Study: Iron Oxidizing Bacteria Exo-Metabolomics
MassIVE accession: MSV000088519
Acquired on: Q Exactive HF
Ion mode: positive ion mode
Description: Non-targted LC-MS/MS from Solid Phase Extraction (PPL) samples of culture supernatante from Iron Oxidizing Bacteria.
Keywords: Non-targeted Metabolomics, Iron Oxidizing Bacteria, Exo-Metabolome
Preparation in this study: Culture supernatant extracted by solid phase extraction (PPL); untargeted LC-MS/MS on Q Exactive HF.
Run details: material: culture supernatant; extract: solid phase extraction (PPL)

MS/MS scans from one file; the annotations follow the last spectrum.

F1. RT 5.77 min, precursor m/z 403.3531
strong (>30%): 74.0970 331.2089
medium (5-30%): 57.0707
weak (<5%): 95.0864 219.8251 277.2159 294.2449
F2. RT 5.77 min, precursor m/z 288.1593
strong (>30%): 172.0756 [C11H10NO+] 270.1486 [C17H20NO2+ (H2O lost)] 288.1592 [C17H22NO3+ precursor]
medium (5-30%): 107.0733 [C7H9N+•] 134.0601 [C8H8NO+] 242.1537 [C16H20NO+ (CH2O2 lost)] 252.1381 [C17H18NO+ (2 H2O lost)]
weak (<5%): 243.1123
F3. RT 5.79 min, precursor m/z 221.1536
strong (>30%): 193.1587 [C13H21O+ (CO lost)]
medium (5-30%): 81.0704 [C6H9+] 95.0860 [C7H11+] 105.0702 [C8H9+] 119.0857 [C9H11+] 123.0806 [C8H11O+ (C6H10O lost)] 161.1324 [C12H17+ (C2H4O2 lost)] 221.1537 [C14H21O2+ precursor]
weak (<5%): 67.0549 93.0703 [C7H9+] 107.0858 109.1015 [C8H13+] 133.1012 [C10H13+ (C4H8O2 lost)] 137.0961 175.1480 203.1431
F4. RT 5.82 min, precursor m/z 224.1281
strong (>30%): 134.0601 [C8H8NO+ (C4H10O2 lost)] 152.0706 [C8H10NO2+ (C4H8O lost)]
medium (5-30%): 55.0549 [C4H7+] 106.0655 [C7H8N+] 150.0372
weak (<5%): 206.1177
F5. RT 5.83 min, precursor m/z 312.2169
strong (>30%): 74.0970 134.0600
medium (5-30%): 57.0706 [C4H9+] 67.0549 [C5H7+] 69.0705 [C5H9+] 81.0703 [C6H9+] 93.0704 [C7H9+] 95.0859 [C7H11+] 107.0857 [C8H11+] 109.1017 [C8H13+] 121.1014 [C9H13+] 133.1010 [C10H13+] 135.1170 [C10H15+] 163.0757 [C10H11O2+] 277.2160
weak (<5%): 79.0548 91.0547 113.0964 119.0858 [C9H11+] 147.1167 [C11H15+] 149.1328 [C11H17+] 239.0896
F6. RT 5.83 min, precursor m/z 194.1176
strong (>30%): 149.0597 [C9H9O2+ (C2H7N lost)]
medium (5-30%): 72.0450 [C3H6NO+] 194.1175 [C11H16NO2+ precursor]
weak (<5%): 93.0704
F7. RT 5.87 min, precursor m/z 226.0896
strong (>30%): 184.0791 [C9H14NOS+ (C2H2O lost)] 198.0948 [C10H16NOS+ (CO lost)] 226.0895 [C11H16NO2S+ precursor]
medium (5-30%): 69.0704 [C5H9+] 72.0450 [C3H6NO+] 84.0812 [C5H10N+] 86.0969 [C5H12N+] 112.0760 [C6H10NO+] 124.0216 [C6H6NS+] 128.0529 [C6H10NS+ (C5H6O2 lost)] 139.0450 166.1224 [C10H16NO+ (COS lost)] 208.0798 [C11H14NOS+ (H2O lost)] 208.1694 211.0658
weak (<5%): 95.0858 [C7H11+] 96.0810 [C6H10N+] 142.1222 152.1069 [C9H14NO+ (C2H2OS lost)] 164.1069 [C10H14NO+ (CH2OS lost)] 181.0316 [C9H9O2S+ (C2H7N lost)] 198.1844
F8. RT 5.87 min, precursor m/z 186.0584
strong (>30%): 95.0496 [C6H7O+ (C2H5NOS lost)] 141.0005 [C6H5O2S+ (C2H7N lost)] 186.0584 [C8H12NO2S+ precursor]
medium (5-30%): 53.0393 [C4H5+] 77.0391 [C6H5+] 86.0970 [C5H12N+ (C3O2S lost)] 87.1002 105.0451 112.0760 [C6H10NO+ (C2H2OS lost)] 113.0795

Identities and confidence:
F1 (403.3531): No annotation.
F2 (288.1593): C17H22NO3+; most likely C17H21NO3 as [M+H]+. No structure assigned.
F3 (221.1536): Ion formula C14H21O2+; adduct and structure open.
F4 (224.1281): Ion formula C12H18NO3+; adduct and structure open. Class: Benzene and substituted derivatives.
F5 (312.2169): Ion formula C17H30NO4+; adduct and structure open.
F6 (194.1176): C11H16NO2+; most likely C11H15NO2 as [M+H]+. No structure assigned.
F7 (226.0896): Ion formula C11H16NO2S+; adduct and structure open.
F8 (186.0584): C8H12NO2S+; most likely C8H11NO2S as [M+H]+. No structure assigned. Class: Benzene and substituted derivatives.
Structure candidates for C8H11NO2S [M+H]+, most likely first: 0.17 N,N-dimethylbenzenesulfonamide, CN(C)S(=O)(=O)c1ccccc1 | 0.04 N-ethylbenzenesulfonamide, CCNS(=O)(=O)c1ccccc1 | 0.79 other
